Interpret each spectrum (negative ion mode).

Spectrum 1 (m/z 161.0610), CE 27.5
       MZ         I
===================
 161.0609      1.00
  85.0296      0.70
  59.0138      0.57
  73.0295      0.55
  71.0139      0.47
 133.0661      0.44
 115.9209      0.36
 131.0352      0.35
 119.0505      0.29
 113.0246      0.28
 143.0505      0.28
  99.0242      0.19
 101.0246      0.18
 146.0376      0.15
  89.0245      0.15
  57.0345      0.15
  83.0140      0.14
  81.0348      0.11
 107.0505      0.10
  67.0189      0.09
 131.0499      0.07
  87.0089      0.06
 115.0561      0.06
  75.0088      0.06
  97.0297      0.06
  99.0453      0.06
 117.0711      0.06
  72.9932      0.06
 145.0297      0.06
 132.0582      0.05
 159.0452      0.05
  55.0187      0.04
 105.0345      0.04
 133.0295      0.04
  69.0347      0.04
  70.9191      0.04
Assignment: Composition C10H9O2-; not identified further. Estimated probability 1.00.
Peak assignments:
  161.0609: C10H9O2- precursor
  146.0376: C9H6O2-•
  145.0297: C9H5O2- (CH4 lost)
  143.0505: C10H7O- (H2O lost)
  133.0661: C9H9O- (CO lost)
  133.0295: C8H5O2- (C2H4 lost)
  131.0499: C9H7O- (CH2O lost)
  119.0505: C8H7O- (C2H2O lost)
  117.0711: C9H9- (CO2 lost)
  115.0561: C9H7- (CH2O2 lost)
  107.0505: C7H7O- (C3H2O lost)
  105.0345: C7H5O- (C3H4O lost)
  97.0297: C5H5O2- (C5H4 lost)
  85.0296: C4H5O2- (C6H4 lost)
  83.0140: C4H3O2- (C6H6 lost)
  81.0348: C5H5O- (C5H4O lost)
  73.0295: C3H5O2- (C7H4 lost)
  71.0139: C3H3O2- (C7H6 lost)
  69.0347: C4H5O- (C6H4O lost)
  67.0189: C4H3O- (C6H6O lost)
  59.0138: C2H3O2-
  57.0345: C3H5O-
  55.0187: C3H3O-

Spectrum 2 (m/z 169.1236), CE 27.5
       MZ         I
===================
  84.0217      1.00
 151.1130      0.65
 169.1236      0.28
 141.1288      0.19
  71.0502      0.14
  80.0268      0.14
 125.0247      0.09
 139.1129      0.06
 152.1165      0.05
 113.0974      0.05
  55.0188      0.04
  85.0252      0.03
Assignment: Composition C10H17O2-; not identified further. Class: Organooxygen compounds. Estimated probability 1.00.
Peak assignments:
  169.1236: C10H17O2- precursor
  151.1130: C10H15O- (H2O lost)
  141.1288: C9H17O- (CO lost)
  139.1129: C9H15O- (CH2O lost)
  113.0974: C7H13O- (C3H4O lost)
  80.0268: C5H4O-•
  71.0502: C4H7O- (C6H10O lost)
  55.0188: C3H3O-

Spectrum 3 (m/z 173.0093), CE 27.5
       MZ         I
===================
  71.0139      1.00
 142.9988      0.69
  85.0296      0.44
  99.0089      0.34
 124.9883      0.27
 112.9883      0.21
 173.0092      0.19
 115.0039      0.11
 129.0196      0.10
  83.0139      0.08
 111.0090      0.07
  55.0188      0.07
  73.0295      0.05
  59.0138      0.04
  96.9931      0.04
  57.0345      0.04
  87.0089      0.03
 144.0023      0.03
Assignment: Level 2: Dehydroascorbic acid | C6H6O6 | [M-H]- | O=C1OC(C(O)CO)C(=O)C1=O.
Peak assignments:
  173.0092: C6H5O6- precursor
  142.9988: C5H3O5- (CH2O lost)
  129.0196: C5H5O4- (CO2 lost)
  115.0039: C4H3O4- (C2H2O2 lost)
  112.9883: C4HO4- (*C1OC(=O)C(=O)C1=O)
  111.0090: C5H3O3- (CH2O3 lost)
  99.0089: C4H3O3- (C2H2O3 lost)
  96.9931: C4HO3- (C2H4O3 lost)
  87.0089: C3H3O3- (C3H2O3 lost)
  85.0296: C4H5O2- (C2O4 lost)
  83.0139: C4H3O2- (C2H2O4 lost)
  73.0295: C3H5O2- (C3O4 lost)
  71.0139: C3H3O2-
  59.0138: C2H3O2- acetate or sugar cross-ring ion
  57.0345: C3H5O-
  55.0188: C3H3O-

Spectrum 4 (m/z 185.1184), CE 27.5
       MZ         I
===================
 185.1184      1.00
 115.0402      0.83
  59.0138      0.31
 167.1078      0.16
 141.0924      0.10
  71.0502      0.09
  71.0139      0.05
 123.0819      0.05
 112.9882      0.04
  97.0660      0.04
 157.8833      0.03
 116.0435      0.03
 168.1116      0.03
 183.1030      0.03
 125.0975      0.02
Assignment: Composition C10H17O3-; not identified further. Estimated probability 1.00.
Peak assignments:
  185.1184: C10H17O3- precursor
  167.1078: C10H15O2- (H2O lost)
  141.0924: C8H13O2- (C2H4O lost)
  123.0819: C8H11O- (C2H6O2 lost)
  115.0402: C5H7O3- (C5H10 lost)
  97.0660: C6H9O- (C4H8O2 lost)
  71.0502: C4H7O-
  71.0139: C3H3O2-
  59.0138: C2H3O2-

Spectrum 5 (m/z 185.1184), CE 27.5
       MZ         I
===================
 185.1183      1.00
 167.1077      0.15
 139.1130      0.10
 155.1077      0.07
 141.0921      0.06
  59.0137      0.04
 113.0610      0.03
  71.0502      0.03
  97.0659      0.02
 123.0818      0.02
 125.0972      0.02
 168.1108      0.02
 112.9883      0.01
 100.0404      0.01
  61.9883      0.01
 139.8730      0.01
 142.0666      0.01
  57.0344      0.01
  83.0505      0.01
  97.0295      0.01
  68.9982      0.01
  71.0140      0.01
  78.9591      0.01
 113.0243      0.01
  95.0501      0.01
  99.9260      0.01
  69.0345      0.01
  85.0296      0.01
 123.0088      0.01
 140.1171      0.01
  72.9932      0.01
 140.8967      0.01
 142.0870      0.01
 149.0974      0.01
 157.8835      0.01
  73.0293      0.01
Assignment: Composition C10H17O3-; not identified further. Estimated probability 1.00.
Peak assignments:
  185.1183: C10H17O3- precursor
  167.1077: C10H15O2- (H2O lost)
  155.1077: C9H15O2- (CH2O lost)
  149.0974: C10H13O- (2 H2O lost)
  141.0921: C8H13O2- (C2H4O lost)
  139.1130: C9H15O- (CH2O2 lost)
  125.0972: C8H13O- (C2H4O2 lost)
  123.0818: C8H11O- (C2H6O2 lost)
  113.0610: C6H9O2- (C4H8O lost)
  113.0243: C5H5O3- (C5H12 lost)
  97.0659: C6H9O- (C4H8O2 lost)
  97.0295: C5H5O2- (C5H12O lost)
  95.0501: C6H7O- (C4H10O2 lost)
  85.0296: C4H5O2-
  83.0505: C5H7O-
  73.0293: C3H5O2-
  72.9932: C2HO3-
  71.0502: C4H7O-
  71.0140: C3H3O2-
  69.0345: C4H5O-
  68.9982: C3HO2-
  59.0137: C2H3O2-
  57.0344: C3H5O-

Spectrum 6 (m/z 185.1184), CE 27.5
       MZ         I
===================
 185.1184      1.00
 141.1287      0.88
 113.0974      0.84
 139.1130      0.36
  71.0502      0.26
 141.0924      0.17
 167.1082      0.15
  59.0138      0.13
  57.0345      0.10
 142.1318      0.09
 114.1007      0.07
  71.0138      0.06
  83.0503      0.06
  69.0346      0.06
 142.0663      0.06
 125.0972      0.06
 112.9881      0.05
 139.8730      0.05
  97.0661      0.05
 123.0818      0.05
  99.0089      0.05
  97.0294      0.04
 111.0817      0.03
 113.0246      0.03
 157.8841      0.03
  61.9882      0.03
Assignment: Composition C10H17O3-; not identified further. Estimated probability 1.00.
Peak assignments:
  185.1184: C10H17O3- precursor
  167.1082: C10H15O2- (H2O lost)
  141.1287: C9H17O- (CO2 lost)
  141.0924: C8H13O2- (C2H4O lost)
  139.1130: C9H15O- (CH2O2 lost)
  125.0972: C8H13O- (C2H4O2 lost)
  123.0818: C8H11O- (C2H6O2 lost)
  113.0974: C7H13O- (C3H4O2 lost)
  99.0089: C4H3O3- (C6H14 lost)
  97.0661: C6H9O- (C4H8O2 lost)
  97.0294: C5H5O2- (C5H12O lost)
  83.0503: C5H7O-
  71.0502: C4H7O-
  71.0138: C3H3O2-
  69.0346: C4H5O-
  59.0138: C2H3O2-
  57.0345: C3H5O-

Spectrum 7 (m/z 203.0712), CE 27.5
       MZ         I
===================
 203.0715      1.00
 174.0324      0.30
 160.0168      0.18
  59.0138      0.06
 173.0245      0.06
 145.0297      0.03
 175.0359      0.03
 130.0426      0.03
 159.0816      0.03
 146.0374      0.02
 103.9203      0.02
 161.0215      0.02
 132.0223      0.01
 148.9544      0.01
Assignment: Composition C12H11O3-; not identified further. Estimated probability 1.00.
Peak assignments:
  203.0715: C12H11O3- precursor
  174.0324: C10H6O3-•
  159.0816: C11H11O- (CO2 lost)
  145.0297: C9H5O2- (C3H6O lost)
  59.0138: C2H3O2-

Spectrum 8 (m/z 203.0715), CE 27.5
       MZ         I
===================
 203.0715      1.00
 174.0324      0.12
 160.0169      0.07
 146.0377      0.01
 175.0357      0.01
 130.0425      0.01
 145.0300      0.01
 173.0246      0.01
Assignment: Composition C12H11O3-; not identified further. Estimated probability 1.00.
Peak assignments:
  203.0715: C12H11O3- precursor
  174.0324: C10H6O3-•
  146.0377: C9H6O2-•
  145.0300: C9H5O2- (C3H6O lost)

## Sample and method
Study organism: Coriandrum sativum
MS platform: Q Exactive
Data set: Reference metabolome of Coriandrum sativum, several tissues, redundant spectra removed
